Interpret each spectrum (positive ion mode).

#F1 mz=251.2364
251.2367 999 C17H31O+ precursor
233.2282 66
169.1587 880 C11H21O+
153.1280 59 C10H17O+
151.1492 55
149.1328 33
141.1277 67 C9H17O+
135.1158 98 C10H15+
121.0985 80
110.1028 31
109.1012 45 C8H13+
99.0812 40 C6H11O+
97.0989 74
97.0636 28
96.0933 38
95.0848 160 C7H11+
93.0681 69
83.0859 36 C6H11+
81.0708 190
79.0532 64 C6H7+
What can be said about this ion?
Ion formula C17H31O+; adduct and structure open. This ion alone may not settle the call. Retention 4.9 min.

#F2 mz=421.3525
421.3519 149 C23H49O6+ precursor
361.2362 50
271.2629 59 C17H35O2+
239.1483 322 C10H23O6+
227.2377 65
200.9349 41
195.1199 92
183.2115 115
178.1149 47
177.1145 145
166.0870 62
165.0918 50
151.1023 64
145.1043 85
133.0851 891
132.0900 47
130.0714 45
127.1459 74
117.0947 63
113.1325 75 C8H17+
111.1164 64 C8H15+
107.0879 76
99.1158 150 C7H15+
95.0827 42
89.0592 999
87.0408 47
85.1015 238 C6H13+
83.0858 45 C6H11+
What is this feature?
Likely formula C23H48O6 ([M+H]+, ion C23H49O6+). Retention 5.2 min.
Ranked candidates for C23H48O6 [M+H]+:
- 2-[2-[2-[2-(2-tridecoxyethoxy)ethoxy]ethoxy]ethoxy]ethanol, CCCCCCCCCCCCCOCCOCCOCCOCCOCCO: 0.46
- CC(C)CC(C)CC(C)CC(C)COCCOCCOCCOCCOCCO: 0.04
- CC(C)CC(C)CCCC(C)CCOCCOCCOCCOCCOCCO: 0.03
- none of these: 0.47

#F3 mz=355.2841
355.2794 289 C21H39O4+ precursor
338.2771 91
337.2742 557 C21H37O3+
264.2408 199
263.2377 999
246.2287 71
245.2256 582 C18H29+
189.1622 49
179.1811 94
165.1622 84
163.1473 127 C12H19+
161.1321 135 C12H17+
155.1404 59
149.1318 66 C11H17+
147.1178 86
141.1287 50
137.1330 78 C10H17+
135.1178 132
123.1169 237 C9H15+
121.1013 158 C9H13+
119.0857 100 C9H11+
109.1012 117 C8H13+
107.0852 100 C8H11+
95.0849 395 C7H11+
91.0546 123 C7H7+
83.0854 149 C6H11+
81.0703 226 C6H9+
79.0556 67
Identity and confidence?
Lipid MG 18:2 (C21H38O4, [M+H]+), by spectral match. Retention 5.3 min.

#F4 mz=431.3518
431.3508 596 C28H47O3+ precursor
413.3417 77 C28H45O2+
231.1375 43 C15H19O2+
222.1179 33
221.1176 76 C13H17O3+
217.1190 45
205.1221 57 C13H17O2+
203.1063 52 C13H15O2+
191.1064 102 C12H15O2+
152.0797 64
151.0752 999 C9H11O2+
123.0826 53
83.0861 39
81.0694 41 C6H9+
Identity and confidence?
Ion formula C28H47O3+; adduct and structure open. Retention 5.4 min.

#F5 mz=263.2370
263.2374 999 C18H31O+ precursor
246.2306 69
245.2258 361 C18H29+
207.1734 45 C14H23O+
203.1767 84
189.1653 76
179.1770 75
165.1676 53
163.1492 185
149.1317 87 C11H17+
147.1166 111 C11H15+
141.1321 82
138.1310 65
137.1376 80
133.0989 60
123.1144 226
123.0787 113
121.0992 198
119.0863 73
115.0529 48
109.1003 387 C8H13+
105.0694 44 C8H9+
97.0610 53
96.0871 46
95.0849 444 C7H11+
85.0610 49
82.0762 42
81.0692 332 C6H9+
What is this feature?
Ion formula C18H31O+; adduct and structure open. This ion alone may not settle the call. Retention 5.4 min.

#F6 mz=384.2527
384.2530 999 C24H34NO3+ precursor
311.1604 37
285.1875 22
283.1655 68
175.0763 32
161.0584 60 C10H9O2+
145.0648 26 C10H9O+
136.0466 42
135.0436 644 C8H7O2+
131.0489 182 C9H7O+
129.0702 21 C10H9+
123.0438 22 C7H7O2+
117.0694 34 C9H9+
107.0492 39 C7H7O+
103.0549 32 C8H7+
86.0959 62 C5H12N+
Identity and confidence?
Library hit: guineensine; C24H33NO3; [M+H]+; CC(C)CNC(=O)C=CC=CCCCCCCC=Cc1ccc2c(c1)OCO2. Chain, branch and double-bond positions are not determined. Retention 5.6 min.

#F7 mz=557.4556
557.4560 999 C36H61O4+ precursor
539.4449 119 C36H59O3+
521.4270 64
305.2501 61
291.2357 108
280.2350 103
279.2318 847 C18H31O2+
277.2188 150
265.2146 65 C17H29O2+
261.2189 64
223.1689 108 C14H23O2+
179.1398 59
173.1322 83 C13H17+
161.1333 70
159.1179 69
149.1319 70 C11H17+
147.1156 140 C11H15+
137.1316 106 C10H17+
135.1163 155 C10H15+
133.0998 62
131.0847 96 C10H11+
123.1162 210 C9H15+
121.1001 139 C9H13+
119.0863 67
109.1010 322 C8H13+
105.0699 69 C8H9+
95.0851 408 C7H11+
81.0694 282 C6H9+
Identity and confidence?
Ion formula C36H61O4+; adduct and structure open. Likely class: Fatty Acyls. Retention 5.7 min.

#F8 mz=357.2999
355.2456 106
340.2891 165
339.2889 947 C21H39O3+
283.2591 152
266.2591 223
265.2518 999 C18H33O+
248.2442 229
247.2402 435
151.1552 100
149.1329 89 C11H17+
145.0996 102
137.1351 115
135.1152 121
125.0951 133 C8H13O+
123.1133 173
121.1011 329 C9H13+
111.1160 221 C8H15+
109.0985 271
108.0890 98
107.0833 191
97.1033 206
97.0650 158 C6H9O+
95.0834 294
93.0687 325 C7H9+
85.1047 104
83.0850 256 C6H11+
81.0697 439 C6H9+
79.0536 123 C6H7+
Identity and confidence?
Likely formula C21H40O4 ([M+H]+, ion C21H41O4+). Likely class: Glycerolipids. Retention 5.9 min.

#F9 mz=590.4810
590.4877 101
588.4600 37
587.4489 157
573.4719 34
572.4708 195 C33H66NO4S+
571.4232 34
366.2697 54
354.2484 47
353.2536 152
352.2518 999 C17H38NO4S+
335.2444 88
334.2391 494 C17H36NO3S+
293.2085 52
291.1977 56 C15H31O3S+
279.2334 38
277.2152 43 C18H29O2+
252.2685 92 C17H34N+
223.1344 35
211.1413 33
175.1287 40
147.1158 44 C11H15+
124.0055 193 C2H6NO3S+
121.1010 40 C9H13+
119.0858 48 C9H11+
117.0920 76
109.1017 50 C8H13+
107.0866 37
97.1002 41 C7H13+
Identity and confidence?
Ion formula C33H68NO5S+; adduct and structure open. Likely class: Fatty Acyls. Retention 6.0 min.

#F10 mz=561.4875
561.4870 899 C36H65O4+ precursor
543.4772 240 C36H63O3+
264.2403 201
263.2365 999 C18H31O+
245.2263 744 C18H29+
207.1736 148 C14H23O+
193.1583 168 C13H21O+
179.1425 221 C12H19O+
175.1476 153 C13H19+
165.1274 171 C11H17O+
161.1326 195 C12H17+
151.1118 151 C10H15O+
149.1316 185 C11H17+
147.1162 227 C11H15+
137.1319 133 C10H17+
135.1169 154 C10H15+
133.1013 235 C10H13+
125.1320 216 C9H17+
123.1162 232 C9H15+
121.1006 163 C9H13+
119.0851 167 C9H11+
111.1164 470 C8H15+
109.1010 307 C8H13+
107.0857 164 C8H11+
97.1009 648 C7H13+
95.0852 484 C7H11+
83.0853 596 C6H11+
81.0699 397 C6H9+
Best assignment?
Ion formula C36H65O4+; adduct and structure open. Likely class: Fatty Acyls. Retention 6.1 min.

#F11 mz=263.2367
263.2368 999 C18H31O+ precursor
246.2288 56
245.2263 514 C18H29+
191.1796 36 C14H23+
189.1631 49 C14H21+
179.1782 36 C13H23+
177.1652 30
175.1496 65
165.1651 91
163.1477 63 C12H19+
161.1304 90
149.1332 55
147.1151 72
135.1168 51 C10H15+
133.1004 83 C10H13+
123.1157 111 C9H15+
121.0989 66
119.0863 29
111.0797 26 C7H11O+
109.1005 119 C8H13+
107.0857 68 C8H11+
95.0851 218 C7H11+
95.0493 28 C6H7O+
93.0705 65 C7H9+
91.0537 35 C7H7+
83.0853 27 C6H11+
81.0701 153 C6H9+
79.0533 31 C6H7+
What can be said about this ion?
Ion formula C18H31O+; adduct and structure open. Possibly formed in the source. May be an in-source fragment of F10. Retention 6.1 min.

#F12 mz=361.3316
359.2026 35
302.2144 32
249.1351 38
240.2354 37
192.1012 31
189.0793 42
173.1162 35
152.0967 37
151.0980 240
149.1070 31
141.1582 43
133.0846 31
133.0069 38
125.1328 59 C9H17+
117.0908 61 C6H13O2+
113.1315 66 C8H17+
107.0701 122 C4H11O3+
99.1157 75 C7H15+
95.0846 49 C7H11+
93.0694 40
91.0769 34
89.0600 999
85.1016 237 C6H13+
Identity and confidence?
Likely formula C21H44O4 ([M+H]+, ion C21H45O4+). Retention 6.2 min.
Ranked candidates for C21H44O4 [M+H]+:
- 2-[2-(2-pentadecoxyethoxy)ethoxy]ethanol, CCCCCCCCCCCCCCCOCCOCCOCCO: 0.48
- none of these: 0.52

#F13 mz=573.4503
571.4164 964
555.4399 80 C36H59O4+
293.2124 140
276.2048 196
275.2004 999 C18H27O2+
263.2390 154
257.1881 140
239.1796 60 C18H23+
195.1357 67
161.1308 60
159.1153 62
149.1316 60 C11H17+
149.0956 64 C10H13O+
147.1168 125 C11H15+
145.1006 75 C11H13+
133.1012 113 C10H13+
131.0858 107 C10H11+
123.1147 57
121.1004 92 C9H13+
119.0864 120
109.1012 117 C8H13+
109.0637 57 C7H9O+
107.0854 163 C8H11+
105.0700 102 C8H9+
97.0631 53
95.0860 134 C7H11+
93.0690 98 C7H9+
81.0696 160 C6H9+
What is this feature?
Ion formula C36H61O5+; adduct and structure open. Retention 6.5 min.

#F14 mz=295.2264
295.2247 384 C18H31O3+ precursor
293.2108 306
278.2195 262
277.2160 999 C18H29O2+
259.2059 141 C18H27O+
195.1479 134
190.1174 177
179.1453 197
177.1270 187 C12H17O+
165.1261 168 C11H17O+
163.1128 280
161.1284 211
151.1110 535 C10H15O+
149.1305 160
149.0925 134
145.1006 136 C11H13+
125.0952 280 C8H13O+
113.0936 221
109.1000 204 C8H13+
105.0685 258
99.0804 326 C6H11O+
97.1004 382 C7H13+
95.0491 265 C6H7O+
86.0684 134
83.0868 326
81.0703 245 C6H9+
81.0329 126 C5H5O+
79.0538 160 C6H7+
What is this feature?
Ion formula C18H31O3+; adduct and structure open. Retention 6.7 min.

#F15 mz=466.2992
466.2991 999 C26H44NO4S+ precursor
414.2108 62
397.3244 58
384.2172 66
356.1884 90 C18H30NO4S+
342.2855 66
341.2863 299 C21H41OS+
323.2736 283 C24H35+
302.1457 67
227.1798 125 C17H23+
208.0619 95
187.1480 61 C14H19+
177.1253 84
175.1449 75
169.1017 58 C13H13+
151.1107 62 C10H15O+
149.1327 86 C11H17+
145.1007 85 C11H13+
136.1245 58
135.1147 78
133.1016 163 C10H13+
126.0212 587 C2H8NO3S+
121.0986 137
119.0891 71 C6H15S+
109.0995 102
107.0847 99 C8H11+
95.0840 118
81.0700 92 C6H9+
What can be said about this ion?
Ion formula C26H44NO4S+; adduct and structure open. Likely class: Steroids and steroid derivatives. Retention 6.8 min.

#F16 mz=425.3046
425.2996 402 C28H41O3+ precursor
233.1111 102
207.1024 99
191.1116 127
189.0973 99
179.1053 96 C11H15O2+
177.1637 197 C13H21+
175.1106 110 C12H15O+
168.0787 101
167.0697 704 C9H11O3+
165.0907 309 C10H13O2+
163.1497 140
158.1168 102
151.0734 230
149.1320 230 C11H17+
147.1178 108
141.0545 109 C7H9O3+
137.1317 149 C10H17+
135.1162 167 C10H15+
123.1182 246
121.0988 158
119.0825 132
109.1014 183 C8H13+
107.0837 113
97.1005 100 C7H13+
95.0863 367 C7H11+
93.0693 245 C7H9+
81.0698 999 C6H9+
Which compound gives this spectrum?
Ion formula C28H41O3+; adduct and structure open. Likely class: Prenol lipids. Retention 7.1 min.
Ranked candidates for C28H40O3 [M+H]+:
- COC1=CC(=O)C(C)=C(CC=C(C)CCC=C(C)CCC=C(C)CCC=C(C)C)C1=O: 0.26
- none of these: 0.74

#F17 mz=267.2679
250.1103 90
249.2687 119
227.1241 93
224.1742 115
212.1111 83
151.1492 90
137.1289 79
135.0820 137
127.1530 172
121.0929 129
113.1324 266 C8H17+
111.1181 83
111.0771 111
109.1018 446 C8H13+
99.1192 97
98.9829 216
97.0996 248
96.0891 137
95.0846 999 C7H11+
85.1013 895 C6H13+
83.0840 363
81.0713 241
79.0523 101
What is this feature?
Ion formula C18H35O+; adduct and structure open. This ion alone may not settle the call. Retention 7.3 min.

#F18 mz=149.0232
149.0227 999 C8H5O3+ precursor
130.0265 25
121.0290 208 C7H5O2+
111.0411 30
What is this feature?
Ion formula C8H5O3+; adduct and structure open. Retention 7.3 min.

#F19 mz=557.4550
557.4578 936 C36H61O4+ precursor
555.4384 94
279.2311 145 C18H31O2+
278.2186 110
277.2155 999 C18H29O2+
263.2314 51
259.2074 89
221.1549 53
195.1340 60
185.1315 50 C14H17+
163.1491 63
159.1161 71 C12H15+
153.1279 50 C10H17O+
149.1315 161 C11H17+
135.1158 223 C10H15+
133.1007 162 C10H13+
123.1157 102 C9H15+
121.1001 245 C9H13+
119.0868 78
109.1017 105 C8H13+
107.0852 267 C8H11+
105.0704 67 C8H9+
95.0857 301 C7H11+
93.0696 203 C7H9+
91.0543 72 C7H7+
83.0860 61 C6H11+
81.0700 283 C6H9+
79.0535 116 C6H7+
Best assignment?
Ion formula C36H61O4+; adduct and structure open. Retention 7.5 min.

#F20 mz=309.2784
309.2753 186 C20H37O2+ precursor
264.2395 193
263.2355 999 C18H31O+
246.2290 135
245.2261 960 C18H29+
179.1808 206
167.1420 130 C11H19O+
165.1628 166 C12H21+
163.1506 147
161.1309 275
151.1465 155
151.1125 170
149.1325 164 C11H17+
147.1160 193 C11H15+
137.1317 133 C10H17+
137.0974 189
135.1163 142 C10H15+
133.1005 232 C10H13+
123.1167 253 C9H15+
121.0999 272 C9H13+
119.0842 157
111.1164 246 C8H15+
109.1014 420 C8H13+
97.1005 477 C7H13+
95.0847 562 C7H11+
93.0705 135 C7H9+
83.0854 506 C6H11+
81.0689 450 C6H9+
Which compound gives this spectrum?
Likely formula C20H36O2 ([M+H]+, ion C20H37O2+). Retention 7.5 min.

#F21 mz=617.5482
617.5490 431 C40H73O4+ precursor
615.4863 352
614.4818 792
571.5095 191 C38H67O3+
309.2793 467 C20H37O2+
263.2364 999 C18H31O+
260.2122 199 C18H28O+•
245.2247 906 C18H29+
193.1538 214
175.1471 285 C13H19+
163.1446 237
161.1324 291 C12H17+
147.1169 262 C11H15+
137.1309 274
135.1174 244 C10H15+
133.0996 373
125.1318 262 C9H17+
123.1169 221 C9H15+
121.1019 236 C9H13+
119.0847 347 C9H11+
111.1182 244
111.0821 175
109.1019 613 C8H13+
107.0853 181 C8H11+
97.1010 351 C7H13+
95.0859 392 C7H11+
83.0862 261 C6H11+
81.0700 598 C6H9+
Annotation?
Ion formula C40H73O4+; adduct and structure open. Retention 7.6 min.

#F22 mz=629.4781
627.4540 164
613.4666 111
612.4772 287
611.4645 833 C39H63O5+
351.2574 168
349.2412 216
337.2740 485 C21H37O3+
335.2587 310 C21H35O3+
311.2991 106
277.2178 169
276.1885 112
275.1992 130 C18H27O2+
220.1799 126
219.1743 999 C15H23O+
213.1634 80 C16H21+
195.1238 107
151.1136 83
145.0995 101
135.0791 95 C9H11O+
133.1009 159 C10H13+
123.1142 81
121.1029 103
119.0869 216
109.1009 81 C8H13+
107.0869 80
95.0843 222 C7H11+
93.0708 172
81.0690 93 C6H9+
What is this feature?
Ion formula C39H65O6+; adduct and structure open. Retention 7.7 min.

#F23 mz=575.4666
557.4587 218
461.3624 168 C29H49O4+
457.3669 300 C30H49O3+
403.3550 230 C27H47O2+
295.2251 284 C18H31O3+
279.2303 190 C18H31O2+
278.2166 165
277.2167 879 C18H29O2+
264.2410 180
263.2358 999 C18H31O+
245.2280 250
195.1375 549 C12H19O2+
189.1122 354 C9H17O4+
177.1265 239 C12H17O+
173.1175 374 C9H17O3+
161.1328 225 C12H17+
155.1075 192
149.1337 356
147.1150 226
135.1156 277 C10H15+
133.1004 277 C10H13+
125.0972 190
123.1179 259
121.1010 177 C9H13+
109.0997 219
95.0852 394 C7H11+
93.0690 227 C7H9+
81.0699 478 C6H9+
What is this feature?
Best ion formula, uncertain: C36H63O5+. Retention 8.1 min.

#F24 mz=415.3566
415.3576 249 C28H47O2+ precursor
413.3745 104
397.3533 36
387.3269 39
233.1485 48
219.1364 61
205.1217 283 C13H17O2+
193.1222 44 C12H17O2+
192.1077 36
191.1062 489 C12H15O2+
189.0897 33
178.0911 40
177.0898 384 C11H13O2+
173.0933 47
165.0906 107 C10H13O2+
163.0714 36
162.0667 86
161.0611 48
152.0766 64
151.0748 999 C9H11O2+
149.0961 53 C10H13O+
135.1172 35
135.0797 133 C9H11O+
131.0827 43
129.0692 67 C10H9+
123.0794 64 C8H11O+
119.0867 37
Which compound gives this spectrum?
Ion formula C28H47O2+; adduct and structure open. Retention 8.1 min.
Ranked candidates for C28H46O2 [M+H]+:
- CC(C)=CCCC(C)CCCC(C)CCCC1(C)CCc2cc(O)c(C)c(C)c2O1: 0.15
- CC(C)=CCCC(C)CCCC(C)CCCC1(C)CCc2c(C)c(O)cc(C)c2O1: 0.07
- none of these: 0.78

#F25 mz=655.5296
637.5328 45
373.2740 51 C24H37O3+
357.2762 143
356.2684 231
355.2622 999 C24H35O2+
338.2577 99
337.2519 285 C24H33O+
310.2591 93
309.2561 349 C23H33+
283.2632 87 C18H35O2+
261.1851 47 C17H25O2+
246.1576 54
245.1533 86 C16H21O2+
227.1807 80
227.1450 77
215.1839 113
213.1633 83 C16H21+
211.1464 55
201.1618 59
199.1469 136 C15H19+
175.1102 52
174.1335 45
159.1171 103 C12H15+
149.1302 46
147.1181 96
145.1017 298 C11H13+
119.0854 101 C9H11+
91.0551 54
What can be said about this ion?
Likely formula C42H70O5 ([M+H]+, ion C42H71O5+). Likely class: Steroids and steroid derivatives. Retention 9.0 min.
Ranked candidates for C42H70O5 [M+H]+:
- 12-keto lithocholic acid-oleic acid, CCCCCCCCC=CCCCCCCCC(=O)OC1CCC2(C)C(CCC3C2CC(=O)C2(C)C(C(C)CCC(=O)O)CCC32)C1 (in silico): 0.19
- none of these: 0.81

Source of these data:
Organism or sample type: Homo sapiens
Acquired on: maXis
Study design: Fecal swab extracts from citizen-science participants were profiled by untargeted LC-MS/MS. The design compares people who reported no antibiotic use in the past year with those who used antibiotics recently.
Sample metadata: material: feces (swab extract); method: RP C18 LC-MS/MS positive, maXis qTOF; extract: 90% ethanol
Project: AMG 500 antibiotics 09222016
